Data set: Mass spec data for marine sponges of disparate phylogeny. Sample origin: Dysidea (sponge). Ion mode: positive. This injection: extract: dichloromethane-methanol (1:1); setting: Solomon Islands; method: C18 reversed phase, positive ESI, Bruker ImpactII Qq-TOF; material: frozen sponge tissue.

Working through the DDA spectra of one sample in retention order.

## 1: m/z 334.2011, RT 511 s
- mass_to_charge=121.1014 | relInt=114
- mass_to_charge=185.1325 | relInt=228 | annotation=C14H17+
- mass_to_charge=213.1277 | relInt=118 | annotation=C15H17O+
- mass_to_charge=231.1382 | relInt=82 | annotation=C15H19O2+
- mass_to_charge=242.1543 | relInt=97 | annotation=C16H20NO+
- mass_to_charge=245.1537 | relInt=176 | annotation=C16H21O2+
- mass_to_charge=256.1697 | relInt=160 | annotation=C17H22NO+
- mass_to_charge=302.1751 | relInt=418 | annotation=C18H24NO3+
- mass_to_charge=316.1913 | relInt=210 | annotation=C19H26NO3+
- mass_to_charge=334.2013 | relInt=999 | annotation=C19H28NO4+ precursor
Identity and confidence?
C19H28NO4+; most likely C19H27NO4 as [M+H]+. No structure assigned.

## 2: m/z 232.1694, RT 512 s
- mass_to_charge=93.0702 | relInt=71 | annotation=C7H9+
- mass_to_charge=96.0447 | relInt=557 | annotation=C5H6NO+
- mass_to_charge=105.0701 | relInt=54 | annotation=C8H9+
- mass_to_charge=107.0858 | relInt=45 | annotation=C8H11+
- mass_to_charge=110.0605 | relInt=43 | annotation=C6H8NO+
- mass_to_charge=119.0856 | relInt=98 | annotation=C9H11+
- mass_to_charge=121.1013 | relInt=58
- mass_to_charge=136.0759 | relInt=50 | annotation=C8H10NO+
- mass_to_charge=230.1538 | relInt=177
- mass_to_charge=232.1694 | relInt=999 | annotation=C15H22NO+ precursor
Identity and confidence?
Composition C15H22NO+; not identified further.

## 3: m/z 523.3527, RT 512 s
- mass_to_charge=119.0855 | relInt=20
- mass_to_charge=126.0549 | relInt=106 | annotation=C6H8NO2+
- mass_to_charge=230.1537 | relInt=286 | annotation=C15H20NO+
- mass_to_charge=231.1570 | relInt=48
- mass_to_charge=262.1801 | relInt=999 | annotation=C16H24NO2+
- mass_to_charge=263.1833 | relInt=178
Annotation?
Composition C32H47N2O4+; not identified further.

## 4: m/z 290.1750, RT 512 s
- mass_to_charge=105.0699 | relInt=76 | annotation=C8H9+
- mass_to_charge=119.0859 | relInt=128 | annotation=C9H11+
- mass_to_charge=135.1172 | relInt=67
- mass_to_charge=154.0501 | relInt=235 | annotation=C7H8NO3+
- mass_to_charge=161.1325 | relInt=262 | annotation=C12H17+
- mass_to_charge=171.1169 | relInt=99 | annotation=C13H15+
- mass_to_charge=173.1318 | relInt=148 | annotation=C13H17+
- mass_to_charge=244.1694 | relInt=217 | annotation=C16H22NO+
- mass_to_charge=288.1596 | relInt=132
- mass_to_charge=290.1752 | relInt=999 | annotation=C17H24NO3+ precursor
Best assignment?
Composition C17H24NO3+; not identified further.

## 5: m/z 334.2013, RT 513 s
- mass_to_charge=121.1014 | relInt=322
- mass_to_charge=185.1324 | relInt=226 | annotation=C14H17+
- mass_to_charge=231.1380 | relInt=282 | annotation=C15H19O2+
- mass_to_charge=242.1543 | relInt=227 | annotation=C16H20NO+
- mass_to_charge=256.1697 | relInt=159 | annotation=C17H22NO+
- mass_to_charge=302.1751 | relInt=338 | annotation=C18H24NO3+
- mass_to_charge=316.1906 | relInt=890 | annotation=C19H26NO3+
- mass_to_charge=317.1939 | relInt=185
- mass_to_charge=318.2248 | relInt=271
- mass_to_charge=334.2014 | relInt=999 | annotation=C19H28NO4+ precursor
Best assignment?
Composition C19H28NO4+; not identified further.

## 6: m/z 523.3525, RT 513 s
- mass_to_charge=126.0549 | relInt=103 | annotation=C6H8NO2+
- mass_to_charge=230.1536 | relInt=276 | annotation=C15H20NO+
- mass_to_charge=231.1569 | relInt=46
- mass_to_charge=262.1798 | relInt=999 | annotation=C16H24NO2+
- mass_to_charge=263.1832 | relInt=170
Best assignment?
Composition C32H47N2O4+; not identified further.

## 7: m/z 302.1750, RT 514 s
- mass_to_charge=93.0704 | relInt=79 | annotation=C7H9+
- mass_to_charge=119.0855 | relInt=76 | annotation=C9H11+
- mass_to_charge=121.1011 | relInt=77
- mass_to_charge=150.0912 | relInt=104 | annotation=C9H12NO+
- mass_to_charge=168.0652 | relInt=93 | annotation=C8H10NO3+
- mass_to_charge=236.1769 | relInt=90
- mass_to_charge=242.1538 | relInt=236 | annotation=C16H20NO+
- mass_to_charge=244.1694 | relInt=999 | annotation=C16H22NO+
- mass_to_charge=272.1640 | relInt=118 | annotation=C17H22NO2+
- mass_to_charge=302.1747 | relInt=662 | annotation=C18H24NO3+ precursor
Which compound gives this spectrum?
Ion formula probably C18H24NO3+.

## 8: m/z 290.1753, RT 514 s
- mass_to_charge=105.0699 | relInt=89 | annotation=C8H9+
- mass_to_charge=119.0854 | relInt=133 | annotation=C9H11+
- mass_to_charge=154.0495 | relInt=153 | annotation=C7H8NO3+
- mass_to_charge=161.1325 | relInt=297 | annotation=C12H17+
- mass_to_charge=244.1694 | relInt=300 | annotation=C16H22NO+
- mass_to_charge=245.1730 | relInt=60
- mass_to_charge=262.1798 | relInt=83 | annotation=C16H24NO2+
- mass_to_charge=287.7277 | relInt=73
- mass_to_charge=288.1591 | relInt=108
- mass_to_charge=290.1748 | relInt=999 | annotation=C17H24NO3+ precursor
Which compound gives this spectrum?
Composition C17H24NO3+; not identified further.

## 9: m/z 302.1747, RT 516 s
- mass_to_charge=93.0705 | relInt=117 | annotation=C7H9+
- mass_to_charge=119.0855 | relInt=124 | annotation=C9H11+
- mass_to_charge=121.1013 | relInt=96
- mass_to_charge=150.0911 | relInt=129 | annotation=C9H12NO+
- mass_to_charge=168.0659 | relInt=93 | annotation=C8H10NO3+
- mass_to_charge=213.1276 | relInt=99 | annotation=C15H17O+
- mass_to_charge=242.1540 | relInt=351 | annotation=C16H20NO+
- mass_to_charge=244.1695 | relInt=831 | annotation=C16H22NO+
- mass_to_charge=270.1482 | relInt=116 | annotation=C17H20NO2+
- mass_to_charge=302.1750 | relInt=999 | annotation=C18H24NO3+ precursor
Identity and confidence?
Ion formula probably C18H24NO3+.

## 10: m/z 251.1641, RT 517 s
- mass_to_charge=93.0701 | relInt=414 | annotation=C7H9+
- mass_to_charge=105.0700 | relInt=999 | annotation=C8H9+
- mass_to_charge=119.0855 | relInt=421 | annotation=C9H11+
- mass_to_charge=131.0855 | relInt=365 | annotation=C10H11+
- mass_to_charge=135.1168 | relInt=424
- mass_to_charge=161.1324 | relInt=574 | annotation=C12H17+
- mass_to_charge=171.1168 | relInt=546 | annotation=C13H15+
- mass_to_charge=173.1323 | relInt=810 | annotation=C13H17+
- mass_to_charge=231.1377 | relInt=445
- mass_to_charge=233.1533 | relInt=663 | annotation=C15H21O2+
Best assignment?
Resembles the [M+H-H2O]+ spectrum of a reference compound (CC1CCC2(C)C(CO)=CCCC2C1(C)CCC(=CC(=O)O)CO, m/z 319.2268); the precursor differs by -C5H8. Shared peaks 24, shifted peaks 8. Ion formula C15H23O3+. The link is tentative.

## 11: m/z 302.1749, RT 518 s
- mass_to_charge=93.0702 | relInt=81 | annotation=C7H9+
- mass_to_charge=119.0858 | relInt=105 | annotation=C9H11+
- mass_to_charge=121.1007 | relInt=83
- mass_to_charge=150.0909 | relInt=109 | annotation=C9H12NO+
- mass_to_charge=168.0656 | relInt=94 | annotation=C8H10NO3+
- mass_to_charge=242.1538 | relInt=260 | annotation=C16H20NO+
- mass_to_charge=244.1694 | relInt=999 | annotation=C16H22NO+
- mass_to_charge=270.1490 | relInt=86 | annotation=C17H20NO2+
- mass_to_charge=272.1646 | relInt=172 | annotation=C17H22NO2+
- mass_to_charge=302.1749 | relInt=684 | annotation=C18H24NO3+ precursor
Which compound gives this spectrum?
Composition C18H24NO3+; not identified further.

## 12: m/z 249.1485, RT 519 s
- mass_to_charge=93.0701 | relInt=441 | annotation=C7H9+
- mass_to_charge=105.0699 | relInt=999 | annotation=C8H9+
- mass_to_charge=119.0854 | relInt=452 | annotation=C9H11+
- mass_to_charge=131.0856 | relInt=334 | annotation=C10H11+
- mass_to_charge=135.1165 | relInt=434
- mass_to_charge=161.1325 | relInt=545 | annotation=C12H17+
- mass_to_charge=171.1168 | relInt=638 | annotation=C13H15+
- mass_to_charge=173.1322 | relInt=817 | annotation=C13H17+
- mass_to_charge=231.1379 | relInt=513 | annotation=C15H19O2+
- mass_to_charge=233.1533 | relInt=747
Which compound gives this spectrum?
C15H21O3+; most likely C15H20O3 as [M+H]+. No structure assigned.

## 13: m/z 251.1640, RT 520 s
- mass_to_charge=93.0700 | relInt=431 | annotation=C7H9+
- mass_to_charge=105.0700 | relInt=999 | annotation=C8H9+
- mass_to_charge=119.0854 | relInt=437 | annotation=C9H11+
- mass_to_charge=131.0855 | relInt=374 | annotation=C10H11+
- mass_to_charge=135.1168 | relInt=425
- mass_to_charge=161.1323 | relInt=615 | annotation=C12H17+
- mass_to_charge=171.1166 | relInt=571 | annotation=C13H15+
- mass_to_charge=173.1322 | relInt=878 | annotation=C13H17+
- mass_to_charge=231.1379 | relInt=323
- mass_to_charge=233.1536 | relInt=742 | annotation=C15H21O2+
Best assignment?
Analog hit: a known compound | CC1CCC2(C)C(CO)=CCCC2C1(C)CCC(=CC(=O)O)CO | [M+H-H2O]+ | delta -68.0626 | -C5H8. 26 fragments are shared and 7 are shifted. Ion formula C15H23O3+. The formula is firmer than the structure.

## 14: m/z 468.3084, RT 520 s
- mass_to_charge=86.0966 | relInt=125 | annotation=C5H12N+
- mass_to_charge=104.1071 | relInt=517 | annotation=C5H14NO+
- mass_to_charge=124.9996 | relInt=137 | annotation=C2H6O4P+
- mass_to_charge=184.0730 | relInt=843 | annotation=C5H15NO4P+
- mass_to_charge=185.0759 | relInt=44
- mass_to_charge=312.2379 | relInt=56
- mass_to_charge=313.2449 | relInt=100
- mass_to_charge=313.7470 | relInt=40
- mass_to_charge=450.2982 | relInt=45 | annotation=C22H45NO6P+
- mass_to_charge=468.3078 | relInt=999 | annotation=C22H47NO7P+ precursor
What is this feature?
[M+H]+ of LPC 14:0, C22H46NO7P (rule-based lipid annotation).

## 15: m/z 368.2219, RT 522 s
- mass_to_charge=93.0702 | relInt=45 | annotation=C7H9+
- mass_to_charge=107.0493 | relInt=37 | annotation=C7H7O+
- mass_to_charge=119.0856 | relInt=32 | annotation=C9H11+
- mass_to_charge=121.0647 | relInt=349 | annotation=C8H9O+
- mass_to_charge=136.0756 | relInt=30 | annotation=C8H10NO+
- mass_to_charge=173.1320 | relInt=36 | annotation=C13H17+
- mass_to_charge=230.1537 | relInt=44 | annotation=C15H20NO+
- mass_to_charge=248.1649 | relInt=69 | annotation=C15H22NO2+
- mass_to_charge=366.2911 | relInt=32
- mass_to_charge=368.2220 | relInt=999 | annotation=C23H30NO3+ precursor
Identity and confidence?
Ion formula probably C23H30NO3+.

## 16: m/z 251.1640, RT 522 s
- mass_to_charge=93.0704 | relInt=417 | annotation=C7H9+
- mass_to_charge=105.0700 | relInt=999 | annotation=C8H9+
- mass_to_charge=119.0853 | relInt=413 | annotation=C9H11+
- mass_to_charge=131.0854 | relInt=414 | annotation=C10H11+
- mass_to_charge=135.1166 | relInt=449
- mass_to_charge=161.1324 | relInt=579 | annotation=C12H17+
- mass_to_charge=171.1166 | relInt=598 | annotation=C13H15+
- mass_to_charge=173.1323 | relInt=848 | annotation=C13H17+
- mass_to_charge=231.1378 | relInt=373
- mass_to_charge=233.1536 | relInt=721 | annotation=C15H21O2+
Which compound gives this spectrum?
Level 3: related to the [M+H-H2O]+ ion of a known compound, CC1CCC2(C)C(CO)=CCCC2C1(C)CCC(=CC(=O)O)CO, with -C5H8 (-68.0626 Da). 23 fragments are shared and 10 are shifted. Ion formula C15H23O3+. The link is tentative.

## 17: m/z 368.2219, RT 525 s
- mass_to_charge=93.0703 | relInt=58 | annotation=C7H9+
- mass_to_charge=103.0543 | relInt=40 | annotation=C8H7+
- mass_to_charge=107.0492 | relInt=42 | annotation=C7H7O+
- mass_to_charge=119.0853 | relInt=48 | annotation=C9H11+
- mass_to_charge=121.0648 | relInt=428 | annotation=C8H9O+
- mass_to_charge=121.1010 | relInt=44
- mass_to_charge=173.1322 | relInt=46 | annotation=C13H17+
- mass_to_charge=230.1539 | relInt=57 | annotation=C15H20NO+
- mass_to_charge=248.1646 | relInt=70 | annotation=C15H22NO2+
- mass_to_charge=368.2216 | relInt=999 | annotation=C23H30NO3+ precursor
Identity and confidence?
Ion formula probably C23H30NO3+.

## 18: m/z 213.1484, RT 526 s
- mass_to_charge=95.0859 | relInt=79 | annotation=C7H11+
- mass_to_charge=107.0855 | relInt=119 | annotation=C8H11+
- mass_to_charge=111.0440 | relInt=611 | annotation=C6H7O2+
- mass_to_charge=125.0595 | relInt=276 | annotation=C7H9O2+
- mass_to_charge=135.0805 | relInt=84 | annotation=C9H11O+
- mass_to_charge=135.1165 | relInt=202
- mass_to_charge=145.1008 | relInt=169 | annotation=C11H13+
- mass_to_charge=163.1111 | relInt=270 | annotation=C11H15O+
- mass_to_charge=181.1219 | relInt=999 | annotation=C11H17O2+
- mass_to_charge=182.1261 | relInt=118
Which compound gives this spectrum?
Composition C12H21O3+; not identified further.

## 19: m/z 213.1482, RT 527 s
- mass_to_charge=107.0856 | relInt=94 | annotation=C8H11+
- mass_to_charge=111.0442 | relInt=583 | annotation=C6H7O2+
- mass_to_charge=125.0596 | relInt=273 | annotation=C7H9O2+
- mass_to_charge=135.0801 | relInt=82 | annotation=C9H11O+
- mass_to_charge=135.1167 | relInt=162
- mass_to_charge=145.1012 | relInt=132 | annotation=C11H13+
- mass_to_charge=163.1119 | relInt=205 | annotation=C11H15O+
- mass_to_charge=181.1220 | relInt=999 | annotation=C11H17O2+
- mass_to_charge=182.1243 | relInt=104
- mass_to_charge=195.1376 | relInt=104 | annotation=C12H19O2+
Best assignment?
Composition C12H21O3+; not identified further.

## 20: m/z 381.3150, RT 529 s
- mass_to_charge=109.1012 | relInt=84 | annotation=C8H13+
- mass_to_charge=147.1166 | relInt=79 | annotation=C11H15+
- mass_to_charge=211.1475 | relInt=96 | annotation=C16H19+
- mass_to_charge=237.1630 | relInt=77 | annotation=C18H21+
- mass_to_charge=252.1870 | relInt=175 | annotation=C19H24+•
- mass_to_charge=253.1939 | relInt=159 | annotation=C19H25+
- mass_to_charge=270.1971 | relInt=146 | annotation=C19H26O+•
- mass_to_charge=271.2052 | relInt=186 | annotation=C19H27O+
- mass_to_charge=363.3038 | relInt=240 | annotation=C27H39+
- mass_to_charge=381.3148 | relInt=999 | annotation=C27H41O+ precursor
What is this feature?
Composition C27H41O+; not identified further. Class: Steroids and steroid derivatives.

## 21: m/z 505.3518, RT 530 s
- mass_to_charge=95.0856 | relInt=301 | annotation=C7H11+
- mass_to_charge=107.0856 | relInt=202 | annotation=C8H11+
- mass_to_charge=109.1012 | relInt=262 | annotation=C8H13+
- mass_to_charge=123.1169 | relInt=319 | annotation=C9H15+
- mass_to_charge=133.1012 | relInt=163 | annotation=C10H13+
- mass_to_charge=409.3099 | relInt=186 | annotation=C28H41O2+
- mass_to_charge=427.3209 | relInt=378 | annotation=C28H43O3+
- mass_to_charge=469.3310 | relInt=368 | annotation=C30H45O4+
- mass_to_charge=487.3416 | relInt=999 | annotation=C30H47O5+
- mass_to_charge=488.3449 | relInt=312
What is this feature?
Composition C30H49O6+; not identified further.

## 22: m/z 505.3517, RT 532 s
- mass_to_charge=81.0702 | relInt=238 | annotation=C6H9+
- mass_to_charge=95.0856 | relInt=357 | annotation=C7H11+
- mass_to_charge=107.0856 | relInt=250 | annotation=C8H11+
- mass_to_charge=109.1012 | relInt=314 | annotation=C8H13+
- mass_to_charge=121.1012 | relInt=184
- mass_to_charge=123.1169 | relInt=378 | annotation=C9H15+
- mass_to_charge=427.3202 | relInt=386 | annotation=C28H43O3+
- mass_to_charge=469.3309 | relInt=359 | annotation=C30H45O4+
- mass_to_charge=487.3412 | relInt=999 | annotation=C30H47O5+
- mass_to_charge=488.3446 | relInt=323
Which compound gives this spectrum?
Composition C30H49O6+; not identified further.

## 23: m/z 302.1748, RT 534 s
- mass_to_charge=110.0600 | relInt=97 | annotation=C6H8NO+
- mass_to_charge=135.1169 | relInt=28
- mass_to_charge=138.0548 | relInt=999 | annotation=C7H8NO2+
- mass_to_charge=139.0581 | relInt=86
- mass_to_charge=166.0496 | relInt=390 | annotation=C8H8NO3+
- mass_to_charge=167.0529 | relInt=31
- mass_to_charge=256.1695 | relInt=93 | annotation=C17H22NO+
- mass_to_charge=274.1800 | relInt=647 | annotation=C17H24NO2+
- mass_to_charge=275.1833 | relInt=112
- mass_to_charge=302.1748 | relInt=439 | annotation=C18H24NO3+ precursor
Identity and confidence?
Composition C18H24NO3+; not identified further.

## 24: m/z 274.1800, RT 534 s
- mass_to_charge=82.0653 | relInt=22
- mass_to_charge=110.0602 | relInt=91 | annotation=C6H8NO+
- mass_to_charge=135.1167 | relInt=25
- mass_to_charge=138.0547 | relInt=999 | annotation=C7H8NO2+
- mass_to_charge=139.0582 | relInt=73
- mass_to_charge=166.0864 | relInt=25
- mass_to_charge=274.1798 | relInt=850 | annotation=C17H24NO2+ precursor
Best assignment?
Ion formula probably C17H24NO2+.

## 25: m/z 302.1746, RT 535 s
- mass_to_charge=110.0600 | relInt=101 | annotation=C6H8NO+
- mass_to_charge=135.1167 | relInt=32
- mass_to_charge=138.0547 | relInt=999 | annotation=C7H8NO2+
- mass_to_charge=139.0580 | relInt=79
- mass_to_charge=166.0495 | relInt=393 | annotation=C8H8NO3+
- mass_to_charge=167.0528 | relInt=33
- mass_to_charge=256.1692 | relInt=94 | annotation=C17H22NO+
- mass_to_charge=274.1798 | relInt=643 | annotation=C17H24NO2+
- mass_to_charge=275.1830 | relInt=112
- mass_to_charge=302.1747 | relInt=443 | annotation=C18H24NO3+ precursor
Which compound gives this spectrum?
Composition C18H24NO3+; not identified further.

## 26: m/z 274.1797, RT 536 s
- mass_to_charge=93.0705 | relInt=26
- mass_to_charge=107.0852 | relInt=24
- mass_to_charge=110.0599 | relInt=105 | annotation=C6H8NO+
- mass_to_charge=135.1165 | relInt=42
- mass_to_charge=138.0549 | relInt=999 | annotation=C7H8NO2+
- mass_to_charge=139.0578 | relInt=83
- mass_to_charge=140.0701 | relInt=58 | annotation=C7H10NO2+
- mass_to_charge=166.0859 | relInt=25
- mass_to_charge=178.0860 | relInt=24
- mass_to_charge=274.1800 | relInt=865 | annotation=C17H24NO2+ precursor
Annotation?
Ion formula probably C17H24NO2+.

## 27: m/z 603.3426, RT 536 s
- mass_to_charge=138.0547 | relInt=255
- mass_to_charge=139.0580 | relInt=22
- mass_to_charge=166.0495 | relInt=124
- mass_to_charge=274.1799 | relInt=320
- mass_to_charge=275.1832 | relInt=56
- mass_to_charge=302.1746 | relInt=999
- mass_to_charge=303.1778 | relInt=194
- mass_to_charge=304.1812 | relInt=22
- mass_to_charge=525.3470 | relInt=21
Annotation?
Not annotated.

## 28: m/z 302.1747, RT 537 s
- mass_to_charge=110.0601 | relInt=104 | annotation=C6H8NO+
- mass_to_charge=135.1167 | relInt=31
- mass_to_charge=138.0547 | relInt=999 | annotation=C7H8NO2+
- mass_to_charge=139.0580 | relInt=76
- mass_to_charge=166.0496 | relInt=391 | annotation=C8H8NO3+
- mass_to_charge=242.1535 | relInt=43 | annotation=C16H20NO+
- mass_to_charge=256.1693 | relInt=89 | annotation=C17H22NO+
- mass_to_charge=274.1797 | relInt=615 | annotation=C17H24NO2+
- mass_to_charge=275.1830 | relInt=107
- mass_to_charge=302.1747 | relInt=443 | annotation=C18H24NO3+ precursor
Which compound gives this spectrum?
Composition C18H24NO3+; not identified further.

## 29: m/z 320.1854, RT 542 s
- mass_to_charge=93.0701 | relInt=145 | annotation=C7H9+
- mass_to_charge=105.0698 | relInt=79 | annotation=C8H9+
- mass_to_charge=119.0853 | relInt=82 | annotation=C9H11+
- mass_to_charge=121.1011 | relInt=814
- mass_to_charge=159.1164 | relInt=85 | annotation=C12H15+
- mass_to_charge=189.1273 | relInt=85 | annotation=C13H17O+
- mass_to_charge=203.1428 | relInt=365 | annotation=C14H19O+
- mass_to_charge=231.1376 | relInt=999 | annotation=C15H19O2+
- mass_to_charge=232.1411 | relInt=155
- mass_to_charge=320.1854 | relInt=943 | annotation=C18H26NO4+ precursor
Which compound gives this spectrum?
Composition C18H26NO4+; not identified further.

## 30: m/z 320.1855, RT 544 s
- mass_to_charge=93.0700 | relInt=181 | annotation=C7H9+
- mass_to_charge=119.0854 | relInt=100 | annotation=C9H11+
- mass_to_charge=121.1011 | relInt=895
- mass_to_charge=145.1008 | relInt=86 | annotation=C11H13+
- mass_to_charge=159.1165 | relInt=109 | annotation=C12H15+
- mass_to_charge=189.1270 | relInt=99 | annotation=C13H17O+
- mass_to_charge=203.1430 | relInt=342 | annotation=C14H19O+
- mass_to_charge=231.1376 | relInt=999 | annotation=C15H19O2+
- mass_to_charge=232.1412 | relInt=135
- mass_to_charge=320.1855 | relInt=948 | annotation=C18H26NO4+ precursor
Which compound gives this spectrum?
Composition C18H26NO4+; not identified further.

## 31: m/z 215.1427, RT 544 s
- mass_to_charge=105.0701 | relInt=167 | annotation=C8H9+
- mass_to_charge=129.0698 | relInt=129 | annotation=C10H9+
- mass_to_charge=131.0856 | relInt=130 | annotation=C10H11+
- mass_to_charge=143.0854 | relInt=129 | annotation=C11H11+
- mass_to_charge=145.1009 | relInt=253 | annotation=C11H13+
- mass_to_charge=157.1011 | relInt=151 | annotation=C12H13+
- mass_to_charge=182.1088 | relInt=127 | annotation=C14H14+•
- mass_to_charge=187.1479 | relInt=191 | annotation=C14H19+
- mass_to_charge=197.1320 | relInt=309 | annotation=C15H17+
- mass_to_charge=215.1428 | relInt=999 | annotation=C15H19O+ precursor
Identity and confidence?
Composition C15H19O+; not identified further. Class: Prenol lipids.

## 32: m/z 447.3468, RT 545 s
- mass_to_charge=95.0856 | relInt=316 | annotation=C7H11+
- mass_to_charge=107.0854 | relInt=251 | annotation=C8H11+
- mass_to_charge=109.1010 | relInt=237 | annotation=C8H13+
- mass_to_charge=123.1167 | relInt=245 | annotation=C9H15+
- mass_to_charge=231.2107 | relInt=237 | annotation=C17H27+
- mass_to_charge=249.2211 | relInt=222 | annotation=C17H29O+
- mass_to_charge=411.3254 | relInt=729 | annotation=C28H43O2+
- mass_to_charge=429.3362 | relInt=999 | annotation=C28H45O3+
- mass_to_charge=430.3397 | relInt=322
- mass_to_charge=447.3470 | relInt=280 | annotation=C28H47O4+ precursor
Which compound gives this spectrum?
Composition C28H47O4+; not identified further. Class: Steroids and steroid derivatives.

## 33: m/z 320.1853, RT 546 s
- mass_to_charge=93.0699 | relInt=176 | annotation=C7H9+
- mass_to_charge=119.0854 | relInt=108 | annotation=C9H11+
- mass_to_charge=121.1011 | relInt=846
- mass_to_charge=159.1167 | relInt=96 | annotation=C12H15+
- mass_to_charge=185.1321 | relInt=103 | annotation=C14H17+
- mass_to_charge=203.1428 | relInt=319 | annotation=C14H19O+
- mass_to_charge=231.1376 | relInt=999 | annotation=C15H19O2+
- mass_to_charge=232.1411 | relInt=156
- mass_to_charge=242.1535 | relInt=135 | annotation=C16H20NO+
- mass_to_charge=320.1853 | relInt=937 | annotation=C18H26NO4+ precursor
Identity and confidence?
Composition C18H26NO4+; not identified further.

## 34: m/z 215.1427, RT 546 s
- mass_to_charge=105.0701 | relInt=144 | annotation=C8H9+
- mass_to_charge=129.0697 | relInt=117 | annotation=C10H9+
- mass_to_charge=131.0852 | relInt=103 | annotation=C10H11+
- mass_to_charge=143.0849 | relInt=119 | annotation=C11H11+
- mass_to_charge=145.1009 | relInt=216 | annotation=C11H13+
- mass_to_charge=157.1010 | relInt=132 | annotation=C12H13+
- mass_to_charge=182.1089 | relInt=129 | annotation=C14H14+•
- mass_to_charge=187.1478 | relInt=168 | annotation=C14H19+
- mass_to_charge=197.1325 | relInt=243 | annotation=C15H17+
- mass_to_charge=215.1430 | relInt=999 | annotation=C15H19O+ precursor
Best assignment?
Composition C15H19O+; not identified further. Class: Prenol lipids.

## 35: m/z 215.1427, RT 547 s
- mass_to_charge=105.0701 | relInt=168 | annotation=C8H9+
- mass_to_charge=129.0694 | relInt=140 | annotation=C10H9+
- mass_to_charge=131.0852 | relInt=119 | annotation=C10H11+
- mass_to_charge=145.1008 | relInt=253 | annotation=C11H13+
- mass_to_charge=157.1011 | relInt=147 | annotation=C12H13+
- mass_to_charge=167.0856 | relInt=128 | annotation=C13H11+
- mass_to_charge=182.1082 | relInt=124 | annotation=C14H14+•
- mass_to_charge=187.1481 | relInt=155 | annotation=C14H19+
- mass_to_charge=197.1324 | relInt=270 | annotation=C15H17+
- mass_to_charge=215.1427 | relInt=999 | annotation=C15H19O+ precursor
What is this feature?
Composition C15H19O+; not identified further. Class: Prenol lipids.

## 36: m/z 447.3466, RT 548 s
- mass_to_charge=95.0856 | relInt=277 | annotation=C7H11+
- mass_to_charge=107.0856 | relInt=223 | annotation=C8H11+
- mass_to_charge=109.1010 | relInt=223 | annotation=C8H13+
- mass_to_charge=123.1168 | relInt=200 | annotation=C9H15+
- mass_to_charge=231.2106 | relInt=195 | annotation=C17H27+
- mass_to_charge=249.2210 | relInt=232 | annotation=C17H29O+
- mass_to_charge=411.3255 | relInt=693 | annotation=C28H43O2+
- mass_to_charge=429.3360 | relInt=999 | annotation=C28H45O3+
- mass_to_charge=430.3401 | relInt=298
- mass_to_charge=447.3469 | relInt=232 | annotation=C28H47O4+ precursor
What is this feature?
Composition C28H47O4+; not identified further. Class: Steroids and steroid derivatives.

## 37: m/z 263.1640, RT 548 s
- mass_to_charge=105.0700 | relInt=105 | annotation=C8H9+
- mass_to_charge=119.0856 | relInt=106 | annotation=C9H11+
- mass_to_charge=143.0854 | relInt=79 | annotation=C11H11+
- mass_to_charge=156.0934 | relInt=81
- mass_to_charge=161.1326 | relInt=222 | annotation=C12H17+
- mass_to_charge=171.1162 | relInt=267 | annotation=C13H15+
- mass_to_charge=185.1321 | relInt=999 | annotation=C14H17+
- mass_to_charge=186.1358 | relInt=158
- mass_to_charge=189.1276 | relInt=221 | annotation=C13H17O+
- mass_to_charge=231.1375 | relInt=418 | annotation=C15H19O2+
What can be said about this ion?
Composition C16H23O3+; not identified further.

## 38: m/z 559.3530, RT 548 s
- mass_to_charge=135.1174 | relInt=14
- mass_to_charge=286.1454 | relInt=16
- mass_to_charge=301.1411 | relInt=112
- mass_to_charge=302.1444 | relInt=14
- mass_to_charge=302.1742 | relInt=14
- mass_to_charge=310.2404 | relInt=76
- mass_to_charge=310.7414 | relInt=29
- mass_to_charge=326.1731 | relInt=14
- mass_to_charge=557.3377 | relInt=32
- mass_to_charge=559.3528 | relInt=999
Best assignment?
Not annotated.
